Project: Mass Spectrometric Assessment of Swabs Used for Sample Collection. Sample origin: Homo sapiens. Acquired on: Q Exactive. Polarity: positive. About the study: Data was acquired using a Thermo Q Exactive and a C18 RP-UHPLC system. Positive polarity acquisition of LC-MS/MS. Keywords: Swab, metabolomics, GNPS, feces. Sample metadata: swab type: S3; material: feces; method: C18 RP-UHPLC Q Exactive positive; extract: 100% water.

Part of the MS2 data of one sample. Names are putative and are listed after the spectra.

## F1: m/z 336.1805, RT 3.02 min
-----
70.066/2170 C4H8N+
81.070/1497 C6H9+
99.044/1758 C5H7O2+
107.086/1926 C8H11+
109.065/2251 C7H9O+
109.102/1609 C8H13+
120.081/2001 C8H10N+
123.080/1890 C8H11O+
125.096/2277 C8H13O+
153.091/1598 C9H13O2+
192.066/2222 C10H10NO3+
222.077/1582 C11H12NO4+
272.165/2317 C17H22NO2+ (loss of CH2O2 + H2O)
277.141/2776
290.175/10000 C17H24NO3+ (loss of CH2O2)
303.171/2935
318.209/2009
336.180/6079 precursor
-----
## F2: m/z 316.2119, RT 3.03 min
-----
69.070/346
86.097/382
166.123/390
184.133/1099 C10H18NO2+
252.196/2332 C15H26NO2+ (loss of CH2O2 + H2O)
270.207/10000 C15H28NO3+ (loss of CH2O2)
271.210/724
316.212/2234 precursor
-----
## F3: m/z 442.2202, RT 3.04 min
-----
60.081/457 C3H10N+
70.066/673 C4H8N+
86.097/1663 C5H12N+
104.107/7471 C5H14NO+
125.000/480 C2H6O4P+
184.074/10000 C5H15NO4P+
424.209/417 C18H35NO8P+ (loss of H2O)
-----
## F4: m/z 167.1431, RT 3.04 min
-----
56.965/3613
67.055/2252 C5H7+
71.050/2223 C4H7O+ (loss of C7H12)
79.055/2777 C6H7+ (loss of C5H12O)
81.070/4681 C6H9+ (loss of C5H10O)
93.070/5743 C7H9+ (loss of C4H10O)
95.086/2842 C7H11+ (loss of C4H8O)
107.086/10000 C8H11+ (loss of C3H8O)
109.065/4013 C7H9O+ (loss of C4H10)
109.101/5474 C8H13+ (loss of C3H6O)
111.081/1877 C7H11O+ (loss of C4H8)
121.101/7762 C9H13+ (loss of C2H6O)
123.044/3260
123.117/3224 C9H15+ (loss of C2H4O)
149.096/3384
149.133/8094 C11H17+ (loss of H2O)
159.033/2830
167.143/7817 precursor
-----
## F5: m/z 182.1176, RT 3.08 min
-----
81.070/2891 C6H9+
82.065/6660 C5H8N+
93.070/5061 C7H9+ (loss of C3H7NO2)
95.049/6792 C6H7O+ (loss of C4H9NO)
95.086/3605 C7H11+ (loss of C3H5NO2)
97.065/4768 C6H9O+ (loss of C4H7NO)
99.044/5325 C5H7O2+ (loss of C5H9N)
107.086/3478 C8H11+ (loss of C2H5NO2)
121.101/6424 C9H13+ (loss of CH3NO2)
123.044/5432 C7H7O2+ (loss of C3H9N)
123.081/6999 C8H11O+ (loss of C2H5NO)
125.060/5650 C7H9O2+ (loss of C3H7N)
136.076/4258 C8H10NO+ (loss of C2H6O)
137.096/3553 C9H13O+ (loss of CH3NO)
164.070/4736
165.091/3804 C10H13O2+ (loss of NH3)
171.065/3872
182.117/10000 precursor
-----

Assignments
F1 (336.1805): Ion C18H26NO5+, likely [M+H]+ of C18H25NO5; structure open.
F2 (316.2119): Ion C16H30NO5+, likely [M+H]+ of C16H29NO5; structure open. Class: Carboxylic acids and derivatives.
F3 (442.2202): Ion C18H37NO9P+, likely [M+H]+ of C18H36NO9P; structure open.
F4 (167.1431): The ion is C11H19O+.
F5 (182.1176): The ion is C10H16NO2+.
